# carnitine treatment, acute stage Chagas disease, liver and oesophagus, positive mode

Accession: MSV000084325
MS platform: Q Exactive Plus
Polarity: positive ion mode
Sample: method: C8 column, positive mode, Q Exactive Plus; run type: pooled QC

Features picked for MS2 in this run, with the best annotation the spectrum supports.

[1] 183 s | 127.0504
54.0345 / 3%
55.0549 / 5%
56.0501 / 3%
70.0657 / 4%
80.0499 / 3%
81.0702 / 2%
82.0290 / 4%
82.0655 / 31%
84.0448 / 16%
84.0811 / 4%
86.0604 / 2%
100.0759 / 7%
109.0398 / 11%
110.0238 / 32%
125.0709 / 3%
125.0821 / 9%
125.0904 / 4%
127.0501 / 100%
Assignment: Main product ions: 110.0238 C5H4NO2+, 84.0448 C4H6NO+. Ion C5H7N2O2+, likely [M+H]+ of C5H6N2O2; structure open. Estimated probability 0.94.
Possible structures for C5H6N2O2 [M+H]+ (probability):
  Thymine, Cc1cnc(O)nc1O, p=0.20
  6-methyl-1H-pyrimidine-2,4-dione, Cc1cc(=O)[nH]c(=O)[nH]1, p=0.09
  something else, p=0.71

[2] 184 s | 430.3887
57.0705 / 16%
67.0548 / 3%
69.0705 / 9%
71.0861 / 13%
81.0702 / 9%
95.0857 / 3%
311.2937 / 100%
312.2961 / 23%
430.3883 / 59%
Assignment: Fragment formulas: 311.2937 C20H39O2+, 81.0702 C6H9+, 71.0861 C5H11+, 57.0705 C4H9+. Composition C25H52NO4+; not identified further. Estimated probability 0.93.
Possible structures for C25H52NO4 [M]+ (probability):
  bis(2-hydroxyethyl)-methyl-(2-octadecanoyloxyethyl)azanium, CCCCCCCCCCCCCCCCCC(=O)OCC[N+](C)(CCO)CCO, p=0.36
  something else, p=0.64

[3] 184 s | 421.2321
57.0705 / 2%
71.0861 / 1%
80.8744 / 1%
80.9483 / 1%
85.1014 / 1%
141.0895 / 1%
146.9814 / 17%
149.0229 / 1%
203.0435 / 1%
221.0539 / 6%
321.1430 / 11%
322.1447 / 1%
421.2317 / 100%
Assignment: Peaks explained: 321.1430 C12H27NaO6P+, 203.0435 C6H13NaO4P+, 146.9814 C2H5NaO4P+, 141.0895 C6H14NaO2+. Tri(butoxyethyl)phosphate, C18H39O7P, [M+Na]+, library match (level 2). SMILES CCCCOCCOP(=O)(OCCOCCCC)OCCOCCCC

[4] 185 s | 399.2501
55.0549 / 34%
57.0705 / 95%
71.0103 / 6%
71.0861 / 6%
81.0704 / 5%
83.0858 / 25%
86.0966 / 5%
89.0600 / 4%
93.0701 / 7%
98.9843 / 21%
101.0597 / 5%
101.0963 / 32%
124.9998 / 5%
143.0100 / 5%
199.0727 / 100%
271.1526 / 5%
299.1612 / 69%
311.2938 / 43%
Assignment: Peaks explained: 199.0727 C6H16O5P+, 57.0705 C4H9+. [M+H]+ of C18H39O7P: Tri(butoxyethyl)phosphate, CCCCOCCOP(=O)(OCCOCCCC)OCCOCCCC. Estimated probability 0.93.
Possible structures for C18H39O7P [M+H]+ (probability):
  Tri(butoxyethyl)phosphate, CCCCOCCOP(=O)(OCCOCCCC)OCCOCCCC, p=0.93
  something else, p=0.07

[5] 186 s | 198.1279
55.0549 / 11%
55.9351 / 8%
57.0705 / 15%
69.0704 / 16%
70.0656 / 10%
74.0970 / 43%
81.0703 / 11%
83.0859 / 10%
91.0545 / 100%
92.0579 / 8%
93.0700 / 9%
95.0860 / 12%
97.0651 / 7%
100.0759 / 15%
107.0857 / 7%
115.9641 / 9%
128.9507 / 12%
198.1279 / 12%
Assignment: Peaks explained: 95.0860 C7H11+, 91.0545 C7H7+, 69.0704 C5H9+, 57.0705 C4H9+. Composition C14H16N+; not identified further. Estimated probability 1.00.

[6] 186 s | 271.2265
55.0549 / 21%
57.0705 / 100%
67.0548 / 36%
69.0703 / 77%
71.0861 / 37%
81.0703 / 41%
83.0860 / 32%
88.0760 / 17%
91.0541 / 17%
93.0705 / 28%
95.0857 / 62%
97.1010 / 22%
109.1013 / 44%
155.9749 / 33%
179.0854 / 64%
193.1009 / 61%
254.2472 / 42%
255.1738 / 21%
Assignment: Composition C16H31O3+; not identified further. Estimated probability 0.98.

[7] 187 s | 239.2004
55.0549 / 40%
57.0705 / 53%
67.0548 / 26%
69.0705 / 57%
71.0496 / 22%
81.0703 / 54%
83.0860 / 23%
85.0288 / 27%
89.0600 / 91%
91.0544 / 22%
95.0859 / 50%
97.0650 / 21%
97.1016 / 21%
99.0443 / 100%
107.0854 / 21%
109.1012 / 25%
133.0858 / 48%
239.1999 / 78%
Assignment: Fragments: 99.0443 C5H7O2+, 81.0703 C6H9+, 69.0705 C5H9+, 57.0705 C4H9+. Ion C15H27O2+, likely [M+H]+ of C15H26O2; structure open. Estimated probability 0.82.

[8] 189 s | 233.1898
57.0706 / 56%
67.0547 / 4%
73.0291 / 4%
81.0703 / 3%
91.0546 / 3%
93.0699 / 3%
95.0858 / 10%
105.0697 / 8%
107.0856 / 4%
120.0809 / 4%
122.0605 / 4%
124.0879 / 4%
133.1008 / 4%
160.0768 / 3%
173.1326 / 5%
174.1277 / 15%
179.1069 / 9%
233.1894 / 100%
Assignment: Fragments: 105.0697 C8H9+, 95.0858 C7H11+, 57.0706 C4H9+. Composition C16H25O+; not identified further. Estimated probability 0.99.

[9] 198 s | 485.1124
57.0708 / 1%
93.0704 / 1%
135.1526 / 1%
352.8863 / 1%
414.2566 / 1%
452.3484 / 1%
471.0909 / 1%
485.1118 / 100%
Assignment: Unknown.

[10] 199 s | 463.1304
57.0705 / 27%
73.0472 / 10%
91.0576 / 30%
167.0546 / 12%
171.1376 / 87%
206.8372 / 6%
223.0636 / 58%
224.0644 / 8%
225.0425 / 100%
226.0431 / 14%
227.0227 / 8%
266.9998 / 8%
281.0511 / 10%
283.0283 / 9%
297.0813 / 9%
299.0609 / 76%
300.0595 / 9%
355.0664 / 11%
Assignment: Peaks explained: 297.0813 C20H10FN2+, 281.0511 C16H7F2N2O+, 167.0546 C6H12FO2S+, 91.0576 C4H11S+, 57.0705 C4H9+. Composition C23H22F3N2O3S+; not identified further. Estimated probability 0.99.

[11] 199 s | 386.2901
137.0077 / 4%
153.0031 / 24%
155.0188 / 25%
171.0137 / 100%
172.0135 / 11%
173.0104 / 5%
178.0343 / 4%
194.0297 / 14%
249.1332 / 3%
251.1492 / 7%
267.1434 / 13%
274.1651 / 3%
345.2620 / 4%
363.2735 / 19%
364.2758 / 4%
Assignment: No annotation.

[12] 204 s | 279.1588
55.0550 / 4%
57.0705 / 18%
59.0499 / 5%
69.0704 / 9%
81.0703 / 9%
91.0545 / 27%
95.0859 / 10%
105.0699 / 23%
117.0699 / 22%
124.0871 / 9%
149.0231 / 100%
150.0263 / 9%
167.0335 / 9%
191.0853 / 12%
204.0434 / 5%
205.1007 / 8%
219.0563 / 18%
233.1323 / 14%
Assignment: Main product ions: 149.0231 C8H5O3+, 105.0699 C8H9+, 91.0545 C7H7+. Ion C16H23O4+, likely [M+H]+ of C16H22O4; structure open. Estimated probability 1.00.
Possible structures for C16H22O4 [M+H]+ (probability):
  Dibutyl phthalate, CCCCOC(=O)c1ccccc1C(=O)OCCCC, p=0.16
  Diisobutyl phthalate, CC(C)COC(=O)c1ccccc1C(=O)OCC(C)C, p=0.05
  something else, p=0.79

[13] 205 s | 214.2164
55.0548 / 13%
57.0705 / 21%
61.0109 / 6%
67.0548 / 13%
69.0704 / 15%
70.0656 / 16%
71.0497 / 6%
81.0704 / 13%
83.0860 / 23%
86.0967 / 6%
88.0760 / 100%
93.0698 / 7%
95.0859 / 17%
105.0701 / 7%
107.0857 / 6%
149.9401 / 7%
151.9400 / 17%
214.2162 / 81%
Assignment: Main product ions: 95.0859 C7H11+, 83.0860 C6H11+, 69.0704 C5H9+, 67.0548 C5H7+, 57.0705 C4H9+, 55.0548 C4H7+. Composition C13H28NO+; not identified further. Estimated probability 1.00.

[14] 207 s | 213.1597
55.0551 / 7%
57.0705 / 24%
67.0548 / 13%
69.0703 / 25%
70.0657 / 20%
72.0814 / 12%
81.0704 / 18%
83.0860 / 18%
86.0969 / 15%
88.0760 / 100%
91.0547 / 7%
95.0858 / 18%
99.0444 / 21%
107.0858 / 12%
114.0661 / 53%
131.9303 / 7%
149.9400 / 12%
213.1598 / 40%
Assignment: Peaks explained: 99.0444 C5H7O2+, 95.0858 C7H11+, 88.0760 C4H10NO+, 70.0657 C4H8N+, 69.0703 C5H9+, 57.0705 C4H9+. Composition C11H21N2O2+; not identified further. Estimated probability 0.98.

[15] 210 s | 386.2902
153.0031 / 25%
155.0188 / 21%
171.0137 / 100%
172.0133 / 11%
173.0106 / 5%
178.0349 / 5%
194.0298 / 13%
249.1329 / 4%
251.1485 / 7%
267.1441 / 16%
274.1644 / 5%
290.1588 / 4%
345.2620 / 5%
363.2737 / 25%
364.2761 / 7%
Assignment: No annotation.

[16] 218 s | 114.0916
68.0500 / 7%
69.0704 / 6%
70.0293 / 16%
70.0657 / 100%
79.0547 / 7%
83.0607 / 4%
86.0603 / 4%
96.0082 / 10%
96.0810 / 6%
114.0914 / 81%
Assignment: Peaks explained: 79.0547 C6H7+, 70.0657 C4H8N+, 70.0293 C3H4NO+, 68.0500 C4H6N+. Composition C6H12NO+; not identified further. Estimated probability 0.90.

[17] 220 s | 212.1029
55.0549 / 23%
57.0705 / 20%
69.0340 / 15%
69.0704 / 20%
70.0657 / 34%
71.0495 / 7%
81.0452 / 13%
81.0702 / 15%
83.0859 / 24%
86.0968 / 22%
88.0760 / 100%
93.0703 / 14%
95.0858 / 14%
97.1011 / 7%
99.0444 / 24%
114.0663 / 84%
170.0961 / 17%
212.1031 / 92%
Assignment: Fragments: 114.0663 C4H8N3O+, 88.0760 C4H10NO+, 83.0859 C6H11+, 70.0657 C4H8N+. Composition C9H14N3O3+; not identified further. Estimated probability 0.95.

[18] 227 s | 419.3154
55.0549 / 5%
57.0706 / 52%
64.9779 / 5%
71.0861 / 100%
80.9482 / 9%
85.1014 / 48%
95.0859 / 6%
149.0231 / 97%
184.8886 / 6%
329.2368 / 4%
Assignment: Main product ions: 149.0231 C8H5O3+, 95.0859 C7H11+, 85.1014 C6H13+, 71.0861 C5H11+, 57.0706 C4H9+, 55.0549 C4H7+. Best formula C26H42O4 as [M+H]+; not identified further.

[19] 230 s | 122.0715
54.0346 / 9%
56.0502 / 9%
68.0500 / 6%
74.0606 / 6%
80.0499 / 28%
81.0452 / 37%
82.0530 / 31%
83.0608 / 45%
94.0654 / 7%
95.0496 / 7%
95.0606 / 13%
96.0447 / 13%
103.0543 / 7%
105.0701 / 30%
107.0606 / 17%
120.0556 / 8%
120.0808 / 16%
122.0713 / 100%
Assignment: Composition C6H8N3+; not identified further. Estimated probability 0.99.

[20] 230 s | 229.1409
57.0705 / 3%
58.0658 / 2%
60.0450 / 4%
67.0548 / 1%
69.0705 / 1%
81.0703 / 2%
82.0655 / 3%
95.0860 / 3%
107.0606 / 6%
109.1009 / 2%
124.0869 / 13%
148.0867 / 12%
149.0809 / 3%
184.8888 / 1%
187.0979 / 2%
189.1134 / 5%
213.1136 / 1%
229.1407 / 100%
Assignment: Ion C10H22NaO4+, likely [M+Na]+ of C10H22O4; structure open. This ion alone may not settle the call. Estimated probability 0.91.

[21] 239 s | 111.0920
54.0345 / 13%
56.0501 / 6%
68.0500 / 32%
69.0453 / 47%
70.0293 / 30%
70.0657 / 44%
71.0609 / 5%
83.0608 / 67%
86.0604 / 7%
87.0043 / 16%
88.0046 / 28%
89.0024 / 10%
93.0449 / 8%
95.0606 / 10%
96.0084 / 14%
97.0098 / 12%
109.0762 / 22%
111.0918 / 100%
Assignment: Fragments: 83.0608 C4H7N2+, 69.0453 C3H5N2+. Composition C6H11N2+; not identified further. Estimated probability 0.95.

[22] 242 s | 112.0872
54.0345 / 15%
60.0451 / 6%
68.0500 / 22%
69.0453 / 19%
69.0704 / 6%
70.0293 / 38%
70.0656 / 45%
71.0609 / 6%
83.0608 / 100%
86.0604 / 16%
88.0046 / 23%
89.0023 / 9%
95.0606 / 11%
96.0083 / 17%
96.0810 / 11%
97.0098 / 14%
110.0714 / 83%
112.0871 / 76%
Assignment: Peaks explained: 83.0608 C4H7N2+, 70.0656 C4H8N+, 69.0453 C3H5N2+, 68.0500 C4H6N+. Ion C5H10N3+, likely [M+H]+ of C5H9N3; structure open. Estimated probability 0.91.

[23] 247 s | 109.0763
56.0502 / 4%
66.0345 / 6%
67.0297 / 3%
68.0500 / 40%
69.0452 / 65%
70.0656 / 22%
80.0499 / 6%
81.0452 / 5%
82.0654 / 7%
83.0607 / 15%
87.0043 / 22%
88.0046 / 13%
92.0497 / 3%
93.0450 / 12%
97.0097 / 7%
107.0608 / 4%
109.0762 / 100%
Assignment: Assigned ions: 93.0450 C5H5N2+, 83.0607 C4H7N2+, 82.0654 C5H8N+, 70.0656 C4H8N+, 69.0452 C3H5N2+, 68.0500 C4H6N+. Composition C6H9N2+; not identified further. Estimated probability 0.90.

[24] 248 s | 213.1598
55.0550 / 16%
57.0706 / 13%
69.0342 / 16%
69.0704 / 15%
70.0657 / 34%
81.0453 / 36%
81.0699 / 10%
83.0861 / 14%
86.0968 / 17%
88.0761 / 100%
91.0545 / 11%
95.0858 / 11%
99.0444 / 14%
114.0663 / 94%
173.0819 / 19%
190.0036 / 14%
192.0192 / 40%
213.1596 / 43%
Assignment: Assigned ions: 88.0761 C4H10NO+, 86.0968 C5H12N+, 81.0453 C4H5N2+, 70.0657 C4H8N+. Composition C11H21N2O2+; not identified further. Estimated probability 0.98.

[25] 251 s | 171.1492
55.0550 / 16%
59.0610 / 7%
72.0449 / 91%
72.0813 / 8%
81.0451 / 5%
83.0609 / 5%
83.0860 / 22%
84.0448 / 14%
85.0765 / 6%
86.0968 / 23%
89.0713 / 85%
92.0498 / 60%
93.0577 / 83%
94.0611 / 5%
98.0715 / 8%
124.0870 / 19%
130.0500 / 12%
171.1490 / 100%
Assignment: Assigned ions: 92.0498 C6H6N+, 89.0713 C3H9N2O+, 86.0968 C5H12N+, 72.0449 C3H6NO+. Ion C9H19N2O+, likely [M+H]+ of C9H18N2O; structure open. Estimated probability 0.90.
Possible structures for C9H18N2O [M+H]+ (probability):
  3-Cyclohexyl-1,1-dimethylurea, CN(C)C(=O)NC1CCCCC1, p=0.36
  something else, p=0.64

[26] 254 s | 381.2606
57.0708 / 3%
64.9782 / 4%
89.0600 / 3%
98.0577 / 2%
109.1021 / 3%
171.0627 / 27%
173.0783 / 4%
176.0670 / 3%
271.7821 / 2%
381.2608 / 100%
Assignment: No annotation.

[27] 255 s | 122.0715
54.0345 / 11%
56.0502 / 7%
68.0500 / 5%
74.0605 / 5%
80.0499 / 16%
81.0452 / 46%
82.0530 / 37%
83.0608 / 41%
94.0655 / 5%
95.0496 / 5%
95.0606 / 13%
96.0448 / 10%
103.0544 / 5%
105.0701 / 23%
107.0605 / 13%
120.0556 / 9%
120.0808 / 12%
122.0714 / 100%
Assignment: Fragments: 95.0606 C5H7N2+, 83.0608 C4H7N2+, 81.0452 C4H5N2+, 80.0499 C5H6N+. Composition C6H8N3+; not identified further. Estimated probability 0.99.

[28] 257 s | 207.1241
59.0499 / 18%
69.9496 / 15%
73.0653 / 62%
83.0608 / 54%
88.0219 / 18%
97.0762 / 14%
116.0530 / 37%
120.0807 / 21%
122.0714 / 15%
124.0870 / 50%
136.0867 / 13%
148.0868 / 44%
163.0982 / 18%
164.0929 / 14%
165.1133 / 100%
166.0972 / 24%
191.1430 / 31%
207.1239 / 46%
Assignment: Assigned ions: 165.1133 C8H13N4+, 124.0870 C6H10N3+, 83.0608 C4H7N2+, 73.0653 C4H9O+. Best ion formula, uncertain: C10H15N4O+. Estimated probability 0.86.

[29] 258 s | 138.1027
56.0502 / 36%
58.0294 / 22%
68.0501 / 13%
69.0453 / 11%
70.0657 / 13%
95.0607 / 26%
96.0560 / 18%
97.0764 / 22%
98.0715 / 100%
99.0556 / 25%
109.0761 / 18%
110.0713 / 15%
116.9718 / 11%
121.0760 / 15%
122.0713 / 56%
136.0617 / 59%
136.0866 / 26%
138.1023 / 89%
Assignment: Composition C7H12N3+; not identified further. Estimated probability 0.99.
